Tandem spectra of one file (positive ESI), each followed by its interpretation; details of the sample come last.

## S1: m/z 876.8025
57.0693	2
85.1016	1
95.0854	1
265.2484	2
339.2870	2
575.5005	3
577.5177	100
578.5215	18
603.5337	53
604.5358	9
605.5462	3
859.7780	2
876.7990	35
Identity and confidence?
Lipid: TG 52:2 (C55H102O6, [M+NH4]+).
Peak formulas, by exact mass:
  876.7990: C55H106NO6+ precursor
  603.5337: C39H71O4+
  577.5177: C37H69O4+

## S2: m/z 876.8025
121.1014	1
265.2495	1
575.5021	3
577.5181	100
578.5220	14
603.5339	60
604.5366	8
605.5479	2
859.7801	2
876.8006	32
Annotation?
triacylglycerol; TG 52:2; C55H102O6; [M+NH4]+.
Peak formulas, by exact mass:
  876.8006: C55H106NO6+ precursor
  603.5339: C39H71O4+
  577.5181: C37H69O4+

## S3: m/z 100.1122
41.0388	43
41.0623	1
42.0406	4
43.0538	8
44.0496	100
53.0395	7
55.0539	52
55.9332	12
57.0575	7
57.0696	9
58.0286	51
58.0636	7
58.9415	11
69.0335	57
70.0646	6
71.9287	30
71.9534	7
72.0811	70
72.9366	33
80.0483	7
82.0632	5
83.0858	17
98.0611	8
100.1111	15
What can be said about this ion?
Likely formula C6H13N ([M+H]+, ion C6H14N+).
Peak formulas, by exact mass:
  100.1111: C6H14N+ precursor
  83.0858: C6H11+ (loss of NH3)
  72.0811: C4H10N+ (loss of C2H4)
  70.0646: C4H8N+ (loss of C2H6)
  57.0696: C4H9+ (loss of C2H5N)
  55.0539: C4H7+ (loss of C2H7N)
  44.0496: C2H6N+ (loss of C4H8)
  43.0538: C3H7+ (loss of C3H7N)
  41.0388: C3H5+ (loss of C3H9N)
Possible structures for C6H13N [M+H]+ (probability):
  13% CC1CCCCN1
  6% Cyclohexylamine, NC1CCCCC1
  3% 2,5-dimethylpyrrolidine, CC1CCC(C)N1
  78% none of these

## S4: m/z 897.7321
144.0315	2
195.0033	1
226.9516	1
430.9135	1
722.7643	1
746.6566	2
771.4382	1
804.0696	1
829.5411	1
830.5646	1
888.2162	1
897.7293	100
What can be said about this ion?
No annotation.

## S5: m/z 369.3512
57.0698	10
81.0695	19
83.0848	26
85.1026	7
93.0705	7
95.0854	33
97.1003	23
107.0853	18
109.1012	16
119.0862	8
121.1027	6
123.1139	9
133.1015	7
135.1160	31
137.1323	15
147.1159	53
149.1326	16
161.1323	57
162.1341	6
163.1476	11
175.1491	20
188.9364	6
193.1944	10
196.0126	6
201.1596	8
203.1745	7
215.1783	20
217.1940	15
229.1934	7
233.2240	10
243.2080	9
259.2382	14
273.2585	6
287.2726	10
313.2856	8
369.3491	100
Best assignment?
Ion formula C27H45+; adduct and structure open. Class: Steroids and steroid derivatives.
Peak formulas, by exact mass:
  369.3491: C27H45+ precursor
  287.2726: C21H35+ (loss of C6H10)
  217.1940: C16H25+ (loss of C11H20)
  215.1783: C16H23+ (loss of C11H22)
  193.1944: C14H25+ (loss of C13H20)
  163.1476: C12H19+
  161.1323: C12H17+
  149.1326: C11H17+
  147.1159: C11H15+
  137.1323: C10H17+
  135.1160: C10H15+
  133.1015: C10H13+
  119.0862: C9H11+
  109.1012: C8H13+
  107.0853: C8H11+
  97.1003: C7H13+
  95.0854: C7H11+
  93.0705: C7H9+
  83.0848: C6H11+
  81.0695: C6H9+
  57.0698: C4H9+

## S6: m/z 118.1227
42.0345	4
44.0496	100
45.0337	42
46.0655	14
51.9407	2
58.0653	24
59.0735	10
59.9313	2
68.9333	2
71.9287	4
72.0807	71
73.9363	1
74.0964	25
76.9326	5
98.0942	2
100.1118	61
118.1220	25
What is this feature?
N,N-Diethylethanolamine, C6H15NO, [M+H]+, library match (level 2). SMILES CCN(CC)CCO. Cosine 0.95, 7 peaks.
Peak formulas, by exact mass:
  118.1220: C6H16NO+ precursor
  100.1118: C6H14N+ (loss of H2O)
  74.0964: C4H12N+ (loss of C2H4O)
  72.0807: C4H10N+ (loss of C2H6O)
  58.0653: C3H8N+ (loss of C3H8O)
  46.0655: C2H8N+ (loss of C4H8O)
  45.0337: C2H5O+ (loss of C4H11N)
  44.0496: C2H6N+ (loss of C4H10O)

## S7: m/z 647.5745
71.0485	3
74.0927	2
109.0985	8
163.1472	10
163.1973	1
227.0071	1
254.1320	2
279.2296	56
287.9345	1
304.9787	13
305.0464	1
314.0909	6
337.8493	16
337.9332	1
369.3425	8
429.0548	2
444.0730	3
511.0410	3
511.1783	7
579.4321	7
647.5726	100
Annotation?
Not annotated.

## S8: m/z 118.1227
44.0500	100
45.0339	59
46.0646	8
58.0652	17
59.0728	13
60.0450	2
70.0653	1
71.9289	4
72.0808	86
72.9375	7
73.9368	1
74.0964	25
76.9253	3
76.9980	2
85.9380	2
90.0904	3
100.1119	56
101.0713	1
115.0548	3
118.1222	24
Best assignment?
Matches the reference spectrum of N,N-Diethylethanolamine. Formula C6H15NO, ion [M+H]+, structure CCN(CC)CCO. Compound class: Organonitrogen compounds. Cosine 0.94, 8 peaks.
Peak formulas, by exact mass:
  118.1222: C6H16NO+ precursor
  100.1119: C6H14N+ (loss of H2O)
  74.0964: C4H12N+ (loss of C2H4O)
  72.0808: C4H10N+ (loss of C2H6O)
  70.0653: C4H8N+ (loss of C2H8O)
  58.0652: C3H8N+ (loss of C3H8O)
  46.0646: C2H8N+ (loss of C4H8O)
  45.0339: C2H5O+ (loss of C4H11N)
  44.0500: C2H6N+ (loss of C4H10O)

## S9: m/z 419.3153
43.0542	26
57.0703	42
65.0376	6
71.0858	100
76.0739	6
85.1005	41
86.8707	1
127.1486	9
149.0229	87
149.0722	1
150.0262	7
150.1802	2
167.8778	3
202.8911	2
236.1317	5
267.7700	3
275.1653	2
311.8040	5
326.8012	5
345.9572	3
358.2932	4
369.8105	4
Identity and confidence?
[M+H]+, C26H42O4, C(C(C)CCOC(=O)c1ccccc1C(=O)OCCC(C)CC(C)(C)C)C(C)(C)C, Bis(3,5,5-trimethylhexyl) phthalate [level 2] Regioisomers cannot be ruled out by MS2. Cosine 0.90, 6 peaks.
Peak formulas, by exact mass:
  149.0229: C8H5O3+
  127.1486: C9H19+
  85.1005: C6H13+
  71.0858: C5H11+
  57.0703: C4H9+
  43.0542: C3H7+

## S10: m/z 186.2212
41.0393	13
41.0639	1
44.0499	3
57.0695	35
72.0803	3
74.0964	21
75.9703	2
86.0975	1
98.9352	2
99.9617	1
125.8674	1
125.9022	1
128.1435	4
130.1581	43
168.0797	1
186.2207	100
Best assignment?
Ion formula C12H28N+; adduct and structure open. Class: Organonitrogen compounds.
Peak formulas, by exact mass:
  186.2207: C12H28N+ precursor
  130.1581: C8H20N+ (loss of C4H8)
  128.1435: C8H18N+ (loss of C4H10)
  74.0964: C4H12N+ (loss of C8H16)
  72.0803: C4H10N+ (loss of C8H18)
  57.0695: C4H9+ (loss of C8H19N)
  44.0499: C2H6N+ (loss of C10H22)
  41.0393: C3H5+ (loss of C9H23N)

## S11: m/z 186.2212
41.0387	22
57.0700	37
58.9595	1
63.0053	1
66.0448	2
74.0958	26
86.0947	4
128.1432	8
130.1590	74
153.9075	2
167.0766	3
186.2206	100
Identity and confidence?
Ion formula C12H28N+; adduct and structure open.
Peak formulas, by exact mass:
  186.2206: C12H28N+ precursor
  130.1590: C8H20N+ (loss of C4H8)
  128.1432: C8H18N+ (loss of C4H10)
  74.0958: C4H12N+ (loss of C8H16)
  57.0700: C4H9+ (loss of C8H19N)
  41.0387: C3H5+ (loss of C9H23N)

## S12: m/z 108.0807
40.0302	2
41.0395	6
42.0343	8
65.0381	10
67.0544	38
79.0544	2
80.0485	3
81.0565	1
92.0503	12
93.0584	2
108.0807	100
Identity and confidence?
2,6-Dimethylpyridine, C7H9N, [M+H]+, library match (level 2). SMILES Cc1cccc(C)n1. Class: Pyridines and derivatives. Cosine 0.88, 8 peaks.
Peak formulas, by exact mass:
  108.0807: C7H10N+ precursor
  80.0485: C5H6N+ (loss of C2H4)
  79.0544: C6H7+ (loss of CH3N)
  67.0544: C5H7+ (loss of C2H3N)
  65.0381: C5H5+ (loss of C2H5N)
  42.0343: C2H4N+ (loss of C5H6)

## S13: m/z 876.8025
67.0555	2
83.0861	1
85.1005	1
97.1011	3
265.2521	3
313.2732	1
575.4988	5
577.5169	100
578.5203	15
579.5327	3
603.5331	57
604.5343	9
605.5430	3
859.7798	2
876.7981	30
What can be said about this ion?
[M+NH4]+ of TG 52:2, C55H102O6 (rule-based lipid annotation). Only the total of carbons and double bonds is known.
Peak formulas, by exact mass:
  876.7981: C55H106NO6+ precursor
  603.5331: C39H71O4+
  577.5169: C37H69O4+

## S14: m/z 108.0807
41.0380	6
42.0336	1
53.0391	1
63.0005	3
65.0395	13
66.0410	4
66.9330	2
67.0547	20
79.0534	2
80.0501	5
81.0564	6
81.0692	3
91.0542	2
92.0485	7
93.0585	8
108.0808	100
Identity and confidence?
Putatively 2,6-Dimethylpyridine (C7H9N, [M+H]+): Cc1cccc(C)n1. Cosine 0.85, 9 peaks.
Peak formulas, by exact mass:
  108.0808: C7H10N+ precursor
  92.0485: C6H6N+ (loss of CH4)
  80.0501: C5H6N+ (loss of C2H4)
  79.0534: C6H7+ (loss of CH3N)
  67.0547: C5H7+ (loss of C2H3N)
  42.0336: C2H4N+ (loss of C5H6)
  41.0380: C3H5+ (loss of C4H5N)

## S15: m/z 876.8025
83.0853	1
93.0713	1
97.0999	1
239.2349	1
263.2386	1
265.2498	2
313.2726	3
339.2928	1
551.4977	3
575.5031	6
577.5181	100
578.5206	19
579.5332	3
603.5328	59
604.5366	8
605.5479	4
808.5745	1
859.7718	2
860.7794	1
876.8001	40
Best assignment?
Level 3: TG 52:2 | C55H102O6 | [M+NH4]+.
Peak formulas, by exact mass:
  876.8001: C55H106NO6+ precursor
  605.5479: C39H73O4+
  603.5328: C39H71O4+
  577.5181: C37H69O4+
  575.5031: C37H67O4+

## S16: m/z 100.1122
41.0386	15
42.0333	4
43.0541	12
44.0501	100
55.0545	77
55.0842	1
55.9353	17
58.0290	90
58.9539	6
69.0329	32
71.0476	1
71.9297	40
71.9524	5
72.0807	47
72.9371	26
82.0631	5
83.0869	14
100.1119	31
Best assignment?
Likely formula C6H13N ([M+H]+, ion C6H14N+).
Peak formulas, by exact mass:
  100.1119: C6H14N+ precursor
  72.0807: C4H10N+ (loss of C2H4)
  55.0545: C4H7+ (loss of C2H7N)
  44.0501: C2H6N+ (loss of C4H8)
  43.0541: C3H7+ (loss of C3H7N)
  41.0386: C3H5+ (loss of C3H9N)
Possible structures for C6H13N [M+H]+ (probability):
  13% CC1CCCCN1
  6% Cyclohexylamine, NC1CCCCC1
  3% 2,5-dimethylpyrrolidine, CC1CCC(C)N1
  78% none of these

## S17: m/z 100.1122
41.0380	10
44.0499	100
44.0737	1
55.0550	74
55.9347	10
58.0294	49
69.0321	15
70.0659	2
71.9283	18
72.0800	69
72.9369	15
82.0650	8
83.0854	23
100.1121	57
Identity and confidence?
Likely formula C6H13N ([M+H]+, ion C6H14N+).
Peak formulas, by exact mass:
  100.1121: C6H14N+ precursor
  83.0854: C6H11+ (loss of NH3)
  72.0800: C4H10N+ (loss of C2H4)
  55.0550: C4H7+ (loss of C2H7N)
  44.0499: C2H6N+ (loss of C4H8)
  41.0380: C3H5+ (loss of C3H9N)
Possible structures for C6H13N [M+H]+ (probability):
  13% CC1CCCCN1
  6% Cyclohexylamine, NC1CCCCC1
  3% 2,5-dimethylpyrrolidine, CC1CCC(C)N1
  78% none of these

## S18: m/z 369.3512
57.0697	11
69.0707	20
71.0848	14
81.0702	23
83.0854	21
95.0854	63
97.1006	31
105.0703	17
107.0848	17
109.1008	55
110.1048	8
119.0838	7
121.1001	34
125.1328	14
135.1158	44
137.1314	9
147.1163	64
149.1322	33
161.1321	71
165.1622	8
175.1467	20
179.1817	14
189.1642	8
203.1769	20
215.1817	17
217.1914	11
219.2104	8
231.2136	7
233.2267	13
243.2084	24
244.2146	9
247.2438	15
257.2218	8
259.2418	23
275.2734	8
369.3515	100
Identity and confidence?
Ion formula C27H45+; adduct and structure open. Class: Steroids and steroid derivatives.
Peak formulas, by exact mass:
  369.3515: C27H45+ precursor
  275.2734: C20H35+ (loss of C7H10)
  259.2418: C19H31+ (loss of C8H14)
  233.2267: C17H29+ (loss of C10H16)
  219.2104: C16H27+ (loss of C11H18)
  189.1642: C14H21+ (loss of C13H24)
  161.1321: C12H17+
  149.1322: C11H17+
  147.1163: C11H15+
  137.1314: C10H17+
  135.1158: C10H15+
  125.1328: C9H17+
  121.1001: C9H13+
  109.1008: C8H13+
  107.0848: C8H11+
  105.0703: C8H9+
  97.1006: C7H13+
  95.0854: C7H11+
  83.0854: C6H11+
  81.0702: C6H9+
  71.0848: C5H11+
  69.0707: C5H9+
  57.0697: C4H9+

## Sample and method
Organism or sample type: Homo sapiens
MS platform: 6545 Q-TOF LC/MS
Project: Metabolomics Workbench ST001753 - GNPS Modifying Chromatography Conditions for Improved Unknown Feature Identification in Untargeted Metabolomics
